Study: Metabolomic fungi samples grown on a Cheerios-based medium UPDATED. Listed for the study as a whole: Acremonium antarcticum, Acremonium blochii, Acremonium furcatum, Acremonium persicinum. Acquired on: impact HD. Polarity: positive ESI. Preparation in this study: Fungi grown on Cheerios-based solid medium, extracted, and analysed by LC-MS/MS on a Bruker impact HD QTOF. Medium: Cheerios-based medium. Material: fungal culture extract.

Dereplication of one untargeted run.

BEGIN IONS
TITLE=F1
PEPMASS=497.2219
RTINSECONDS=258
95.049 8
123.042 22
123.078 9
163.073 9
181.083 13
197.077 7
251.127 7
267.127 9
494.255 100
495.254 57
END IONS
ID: Not annotated.

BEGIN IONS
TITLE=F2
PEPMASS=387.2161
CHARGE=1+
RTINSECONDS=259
107.087 11
135.117 10 C10H15+
163.038 100 C9H7O3+
176.034 12
179.034 51 C9H7O4+
181.050 29 C9H9O4+
189.163 18 C14H21+ (loss of C9H10O5)
191.180 16 C14H23+ (loss of C9H8O5)
369.207 24 C23H29O4+ (loss of H2O)
371.223 19
END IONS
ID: Composition C23H31O5+; not identified further.

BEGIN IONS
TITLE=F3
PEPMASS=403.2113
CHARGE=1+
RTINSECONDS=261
121.100 20 C9H13+
135.116 19 C10H15+
177.017 98 C9H5O4+
179.033 54 C9H7O4+
189.164 41 C14H21+
190.169 25
191.178 27 C14H23+
195.028 100 C9H7O5+
205.049 77 C11H9O4+ (loss of C12H22O2)
219.064 18 C12H11O4+ (loss of C11H20O2)
END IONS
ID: Composition C23H31O6+; not identified further.

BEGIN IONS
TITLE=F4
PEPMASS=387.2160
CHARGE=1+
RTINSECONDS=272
121.101 17 C9H13+
135.116 13 C10H15+
175.148 16 C13H19+
179.034 100 C9H7O4+
180.037 16
189.163 33 C14H21+ (loss of C9H10O5)
190.172 33 C14H22+•
191.180 15 C14H23+ (loss of C9H8O5)
207.064 24 C11H11O4+ (loss of C12H20O)
369.208 19
END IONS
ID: Composition C23H31O5+; not identified further.

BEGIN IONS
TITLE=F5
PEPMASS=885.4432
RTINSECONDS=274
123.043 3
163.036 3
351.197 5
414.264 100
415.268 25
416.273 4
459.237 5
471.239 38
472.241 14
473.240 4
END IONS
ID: No confident match or formula.

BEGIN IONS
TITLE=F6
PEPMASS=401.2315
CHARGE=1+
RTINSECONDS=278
119.085 13 C9H11+
121.100 10 C9H13+
135.115 12 C10H15+
163.038 21 C9H7O3+
179.034 58 C9H7O4+
189.164 40 C14H21+
193.049 100 C10H9O4+
194.055 13
399.218 14
401.232 40 C24H33O5+ (precursor)
END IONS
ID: Composition C24H33O5+; not identified further.

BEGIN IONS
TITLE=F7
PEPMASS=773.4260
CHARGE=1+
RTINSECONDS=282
179.033 16 C9H7O4+
189.163 12 C14H21+
207.064 14 C11H11O4+
369.206 100 C23H29O4+
370.209 20
385.199 23 C23H29O5+
387.215 39 C23H31O5+
401.235 10 C17H37O10+
455.240 48 C27H35O6+
456.245 12
END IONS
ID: Composition C46H61O10+; not identified further.

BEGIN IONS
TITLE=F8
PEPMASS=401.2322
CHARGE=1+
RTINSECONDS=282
119.085 8 C9H11+
135.116 13 C10H15+
163.038 15 C9H7O3+
179.033 55 C9H7O4+
189.163 40 C14H21+
193.049 100 C10H9O4+
194.052 11
207.174 12 C14H23O+ (loss of C10H10O4)
217.050 9 C12H9O4+ (loss of C12H24O)
401.234 40 C24H33O5+ (precursor)
END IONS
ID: Composition C24H33O5+; not identified further.

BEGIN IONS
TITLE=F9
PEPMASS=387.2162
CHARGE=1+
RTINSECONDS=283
135.116 19 C10H15+
163.038 26 C9H7O3+
175.148 28 C13H19+
179.033 100 C9H7O4+
181.047 17
189.164 35 C14H21+ (loss of C9H10O5)
190.171 36 C14H22+•
191.179 21 C14H23+ (loss of C9H8O5)
207.064 27 C11H11O4+ (loss of C12H20O)
369.207 17 C23H29O4+ (loss of H2O)
END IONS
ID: Composition C23H31O5+; not identified further.

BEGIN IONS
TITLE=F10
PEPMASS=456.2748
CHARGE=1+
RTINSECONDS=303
206.081 100 C11H12NO3+
207.086 15
218.081 11 C12H12NO3+
244.097 44 C14H14NO3+
246.113 25 C14H16NO3+
258.112 13 C15H16NO3+ (loss of C12H22O2)
286.144 10 C17H20NO3+ (loss of C10H18O2)
396.254 74 C25H34NO3+ (loss of C2H4O2)
397.258 21
456.275 47 C27H38NO5+ (precursor)
END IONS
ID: Level 3: related to the [M+H]+ ion of Stachybomycin E, CC(=O)OC1CCC2(C)C(CCC(C)C23Cc2c(O)cc4c(c2O3)CNC4=O)C1(C)C, with +C2H4 (+28.0313 Da). That gives C27H37NO5 ([M+H]+). The scaffold is a hypothesis.

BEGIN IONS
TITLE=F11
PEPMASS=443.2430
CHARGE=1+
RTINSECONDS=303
133.101 10 C10H13+
163.039 13 C9H7O3+
179.033 50 C9H7O4+
189.163 45 C14H21+
190.168 8
193.049 100 C10H9O4+
194.052 11
217.049 16 C12H9O4+
383.222 23 C24H31O4+ (loss of C2H4O2)
443.242 11 C26H35O6+ (precursor)
END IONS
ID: Composition C26H35O6+; not identified further.

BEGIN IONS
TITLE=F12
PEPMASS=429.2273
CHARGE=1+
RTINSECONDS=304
121.100 33 C9H13+
135.116 24 C10H15+
179.033 100 C9H7O4+
181.048 16 C9H9O4+
189.163 35 C14H21+
190.170 34 C14H22+•
191.177 17
207.063 22 C11H11O4+
217.048 11
369.207 20 C23H29O4+ (loss of C2H4O2)
END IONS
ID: Level 3: C25H32O6 | [M+H]+ | CC12CCC(OC(C)=O)C(C)(C)C1CCC(C)C21Cc2c(O)cc3c(c2O1)COC3=O or isomer

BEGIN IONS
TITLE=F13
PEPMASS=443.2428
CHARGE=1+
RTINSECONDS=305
119.084 9 C9H11+
163.038 11 C9H7O3+
179.033 50 C9H7O4+
189.164 39 C14H21+
191.179 8 C14H23+
193.049 100 C10H9O4+
194.053 12
217.050 14 C12H9O4+
383.222 22 C24H31O4+ (loss of C2H4O2)
443.243 13 C26H35O6+ (precursor)
END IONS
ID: Composition C26H35O6+; not identified further.

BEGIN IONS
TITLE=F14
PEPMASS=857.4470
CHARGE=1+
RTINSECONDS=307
121.101 8 C9H13+
135.116 5 C10H15+
189.163 7 C14H21+
207.064 5 C11H11O4+
273.113 7 C16H17O4+
369.206 100 C23H29O4+
370.210 23
429.228 8 C25H33O6+
839.440 19 C50H63O11+ (loss of H2O)
840.439 11 C50H64O11+•
END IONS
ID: Composition C50H65O12+; not identified further.

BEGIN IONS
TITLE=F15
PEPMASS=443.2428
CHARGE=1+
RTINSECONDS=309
119.084 8 C9H11+
163.038 11 C9H7O3+
179.034 48 C9H7O4+
189.164 41 C14H21+
190.168 8
193.049 100 C10H9O4+
194.053 12
217.050 16 C12H9O4+
383.222 25 C24H31O4+ (loss of C2H4O2)
443.243 12 C26H35O6+ (precursor)
END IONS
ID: Composition C26H35O6+; not identified further.

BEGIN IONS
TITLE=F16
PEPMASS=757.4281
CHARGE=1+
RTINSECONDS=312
191.181 13
207.066 10 C11H11O4+
369.207 100 C23H29O4+
370.210 28
371.222 47 C23H31O4+
372.227 11
387.218 50 C23H31O5+
388.219 14
739.423 45 C46H59O8+ (loss of H2O)
740.425 16
END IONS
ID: C46H61O9+; most likely C46H60O9 as [M+H]+. No structure assigned.

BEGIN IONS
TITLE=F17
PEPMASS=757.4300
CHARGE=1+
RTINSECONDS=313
189.163 10 C14H21+
191.178 7 C14H23+
369.206 100 C23H29O4+
370.209 26
371.222 43 C23H31O4+
372.224 9
387.216 32 C23H31O5+
739.419 31 C46H59O8+ (loss of H2O)
740.424 12
757.428 10 C46H61O9+ (precursor)
END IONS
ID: C46H61O9+; most likely C46H60O9 as [M+H]+. No structure assigned.

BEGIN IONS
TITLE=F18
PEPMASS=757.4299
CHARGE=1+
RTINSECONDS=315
191.178 11 C14H23+
369.206 100 C23H29O4+
370.209 22
371.222 35 C23H31O4+
372.223 12
387.215 37 C23H31O5+
388.221 10 C23H32O5+•
739.423 69 C46H59O8+ (loss of H2O)
740.423 35 C46H60O8+•
757.426 11 C46H61O9+ (precursor)
END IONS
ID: C46H61O9+; most likely C46H60O9 as [M+H]+. No structure assigned.

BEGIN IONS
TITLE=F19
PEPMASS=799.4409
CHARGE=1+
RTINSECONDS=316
323.055 9 C18H11O6+
369.204 8 C23H29O4+
513.228 18 C32H33O6+
531.239 21 C32H35O7+
721.413 27 C46H57O7+ (loss of C2H6O3)
722.417 10
781.431 100 C48H61O9+ (loss of H2O)
782.436 46
783.437 15
799.443 18 C48H63O10+ (precursor)
END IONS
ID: Composition C48H63O10+; not identified further.

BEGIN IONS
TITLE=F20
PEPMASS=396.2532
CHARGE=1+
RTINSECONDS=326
206.081 100 C11H12NO3+ (loss of C14H22)
218.080 17 C12H12NO3+ (loss of C13H22)
220.096 17 C12H14NO3+ (loss of C13H20)
244.096 84 C14H14NO3+ (loss of C11H20)
245.102 23
246.112 26 C14H16NO3+ (loss of C11H18)
260.128 43 C15H18NO3+ (loss of C10H16)
272.128 60 C16H18NO3+ (loss of C9H16)
328.190 15 C20H26NO3+ (loss of C5H8)
396.255 23 C25H34NO3+ (precursor)
END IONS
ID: C25H34NO3+; most likely C25H33NO3 as [M+H]+. No structure assigned.
